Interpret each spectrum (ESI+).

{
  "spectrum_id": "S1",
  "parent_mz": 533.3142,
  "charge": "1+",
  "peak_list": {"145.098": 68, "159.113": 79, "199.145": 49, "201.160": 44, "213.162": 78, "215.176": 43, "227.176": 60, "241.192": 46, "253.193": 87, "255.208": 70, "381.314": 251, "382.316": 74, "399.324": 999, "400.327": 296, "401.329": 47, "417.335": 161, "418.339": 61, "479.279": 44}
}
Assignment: Ion formula C27H49O8S+; adduct and structure open. (p = 1.00). Retention time: 4.7 min.
Annotated peaks: 199.145 C15H19+ | 213.162 C16H21+ | 215.176 C16H23+ | 241.192 C18H25+ | 253.193 C19H25+ | 255.208 C19H27+ | 381.314 C24H45OS+ | 399.324 C24H47O2S+ | 417.335 C24H49O3S+ | 479.279 C27H43O5S+ loss of 3 H2O

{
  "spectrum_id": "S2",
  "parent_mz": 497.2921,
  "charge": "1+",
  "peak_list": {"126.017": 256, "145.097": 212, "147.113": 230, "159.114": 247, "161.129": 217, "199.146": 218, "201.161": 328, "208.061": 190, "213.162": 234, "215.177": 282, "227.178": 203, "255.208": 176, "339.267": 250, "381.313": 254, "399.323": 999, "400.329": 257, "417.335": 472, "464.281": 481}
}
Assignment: 5b-Cyprinol sulfate, CC(CCCC(CO)COS(=O)(=O)O)C1CCC2C3C(O)CC4CC(O)CCC4(C)C3CC(O)C12C or a close isomer (C27H48O8S, [M+H-2H2O]+). (p = 0.95). Retention time: 4.7 min.
Annotated peaks: 199.146 C15H19+ | 201.161 C15H21+ | 213.162 C16H21+ | 215.177 C16H23+ | 227.178 C17H23+ | 255.208 C19H27+ | 381.313 C24H45OS+ | 399.323 C27H43O2+ loss of H2O4S | 417.335 C27H45O3+ loss of SO3
Structure candidates for C27H48O8S [M+H-2H2O]+, most likely first: 5b-Cyprinol sulfate, CC(CCCC(CO)COS(=O)(=O)O)C1CCC2C3C(O)CC4CC(O)CCC4(C)C3CC(O)C12C 0.29 | not listed 0.71

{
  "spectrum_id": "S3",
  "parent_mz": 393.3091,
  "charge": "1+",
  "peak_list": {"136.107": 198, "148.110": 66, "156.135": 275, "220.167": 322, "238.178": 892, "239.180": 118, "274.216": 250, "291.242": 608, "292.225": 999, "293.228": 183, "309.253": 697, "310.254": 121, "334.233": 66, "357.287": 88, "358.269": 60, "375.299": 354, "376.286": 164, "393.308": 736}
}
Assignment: C23H41N2O3+; most likely C23H40N2O3 as [M+H]+. No structure assigned. (p = 0.72). Retention time: 4.9 min.
Annotated peaks: 148.110 C10H14N+ | 220.167 C14H22NO+ | 238.178 C14H24NO2+ | 274.216 C18H28NO+ | 291.242 C18H31N2O+ | 292.225 C18H30NO2+ | 334.233 C20H32NO3+ loss of C3H9N | 357.287 C23H37N2O+ loss of 2 H2O | 358.269 C23H36NO2+ loss of H2O + NH3 | 375.299 C23H39N2O2+ loss of H2O | 393.308 precursor
Structure candidates for C23H40N2O3 [M+H]+, most likely first: CCCC12CN(C(=O)CC(C)C)CC(CCC)(CN(C(=O)CC(C)C)C1)C2=O 0.20 | CC(C)CC(=O)N1CC2(C(C)C)CN(C(=O)CC(C)C)CC(C(C)C)(C1)C2=O 0.15 | CC1(O)CCC2(CCC(=O)NC3CC3)C(NC3CCOCC3)CC(C)(C)C2C1 0.04 | not listed 0.61

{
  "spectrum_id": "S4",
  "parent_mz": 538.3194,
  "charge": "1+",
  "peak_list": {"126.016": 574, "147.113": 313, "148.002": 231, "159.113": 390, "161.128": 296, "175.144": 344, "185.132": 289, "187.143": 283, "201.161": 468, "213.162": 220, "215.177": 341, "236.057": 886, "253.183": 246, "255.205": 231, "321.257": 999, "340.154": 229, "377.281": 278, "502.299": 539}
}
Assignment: Ion formula C29H48NO6S+; adduct and structure open. (p = 0.99). Retention time: 5.0 min.
Annotated peaks: 185.132 C14H17+ | 201.161 C15H21+ | 213.162 C16H21+ | 215.177 C16H23+ | 236.057 C8H14NO5S+ | 340.154 C17H26NO4S+ | 377.281 C27H37O+

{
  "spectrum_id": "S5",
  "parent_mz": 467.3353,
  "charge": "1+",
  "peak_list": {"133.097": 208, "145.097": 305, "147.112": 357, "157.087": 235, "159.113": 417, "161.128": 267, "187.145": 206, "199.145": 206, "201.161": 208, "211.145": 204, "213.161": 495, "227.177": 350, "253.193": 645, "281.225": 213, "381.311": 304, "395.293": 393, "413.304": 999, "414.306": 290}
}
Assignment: C27H46O6, seen as [M+H]+. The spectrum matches Varanic acid, CC(CCC(O)C(C)C(=O)O)C1CCC2C3C(O)CC4CC(O)CCC4(C)C3CC(O)C12C (MSI level 2). Retention time: 5.0 min.
Annotated peaks: 201.161 C15H21+ | 211.145 C16H19+ | 213.161 C16H21+ | 227.177 C17H23+ | 253.193 C19H25+ | 395.293 C27H39O2+ loss of H8O4 | 413.304 C27H41O3+ loss of 3 H2O

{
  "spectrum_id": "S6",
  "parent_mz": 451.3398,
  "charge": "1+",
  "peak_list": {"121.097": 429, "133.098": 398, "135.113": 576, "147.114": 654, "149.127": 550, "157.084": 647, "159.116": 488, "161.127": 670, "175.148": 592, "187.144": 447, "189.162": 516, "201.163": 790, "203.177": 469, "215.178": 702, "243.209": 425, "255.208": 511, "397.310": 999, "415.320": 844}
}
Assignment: C27H46O5, [M+H]+, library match (level 2). SMILES CC(CCC(O)C(C)C(=O)O)C1CCC2C3C(O)CC4CC(O)CCC4(C)C3CCC12C. Retention time: 5.6 min.
Annotated peaks: 157.084 C8H13O3+ | 159.116 C12H15+ | 175.148 C13H19+ | 189.162 C14H21+ | 201.163 C15H21+ | 203.177 C15H23+ | 215.178 C16H23+ | 243.209 C18H27+ | 397.310 C27H41O2+ loss of 3 H2O | 415.320 C27H43O3+ loss of 2 H2O

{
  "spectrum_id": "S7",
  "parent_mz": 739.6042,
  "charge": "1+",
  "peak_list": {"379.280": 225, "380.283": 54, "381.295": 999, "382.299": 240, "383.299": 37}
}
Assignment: Ion formula C42H84NaO8+; adduct and structure open. (p = 0.96). Retention time: 7.6 min.

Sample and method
Source given for the study: animalia
MS platform: maXis
Preparation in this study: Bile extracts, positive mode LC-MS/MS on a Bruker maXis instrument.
Method: positive mode LC-MS/MS, maXis
Material: bile
Data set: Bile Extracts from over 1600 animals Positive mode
